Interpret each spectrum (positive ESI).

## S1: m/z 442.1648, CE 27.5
442.165|100 C27H24NO5+ precursor
427.141|6 C26H21NO5+•
426.134|35 C26H20NO5+ (CH4 lost)
412.120|1
410.125|2
398.140|6 C25H20NO4+ (C2H4O lost)
397.131|2
351.108|1
336.086|4 C19H14NO5+
334.107|5 C20H16NO4+
319.085|3
58.066|3 C3H8N+
-> The ion is C27H24NO5+. Estimated probability 0.99.

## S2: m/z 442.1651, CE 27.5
442.165|100 C27H24NO5+ precursor
427.143|8 C26H21NO5+•
426.134|14 C26H20NO5+ (CH4 lost)
414.171|1
412.118|21 C25H18NO5+ (C2H6 lost)
410.142|1
409.132|7 C26H19NO4+•
408.122|4 C26H18NO4+ (CH6O lost)
399.149|1
398.138|14 C25H20NO4+ (C2H4O lost)
384.123|12 C24H18NO4+ (C3H6O lost)
381.135|3 C25H19NO3+•
370.146|1
368.127|2 C24H18NO3+ (C3H6O2 lost)
334.107|1 C20H16NO4+
322.107|1
320.092|10 C19H14NO4+
316.096|1 C20H14NO3+
302.080|2 C19H12NO3+
237.130|1
121.065|1
116.102|1
69.099|1
59.050|2 C3H7O+
58.066|1
-> The ion is C27H24NO5+. Estimated probability 0.99.

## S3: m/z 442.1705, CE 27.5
442.171|38 C20H28NO10+ precursor
424.161|18 C20H26NO9+ (H2O lost)
406.152|4
396.163|5
358.140|2
353.149|2
296.056|5
224.092|5 C11H14NO4+
196.060|2
182.081|55 C9H12NO3+
178.086|5 C10H12NO2+
166.049|2
165.055|46 C9H9O3+
164.070|6 C9H10NO2+
162.055|5 C9H8NO2+
148.076|8 C9H10NO+
147.044|11 C9H7O2+
145.050|2
136.076|43 C8H10NO+
127.039|8 C6H7O3+
123.044|15 C7H7O2+
120.045|5 C7H6NO+
119.049|9 C8H7O+
109.029|5 C6H5O2+
107.050|2
99.045|100 C5H7O2+
97.029|6 C5H5O2+
85.029|12 C4H5O2+
81.034|16 C5H5O+
71.050|2
69.034|7 C4H5O+
53.039|5 C4H5+
-> Ion C20H28NO10+, likely [M+H]+ of C20H27NO10; structure open. Estimated probability 0.95.

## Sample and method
Species named by the depositors: Coptis chinensis
Acquired on: Q Exactive
Study: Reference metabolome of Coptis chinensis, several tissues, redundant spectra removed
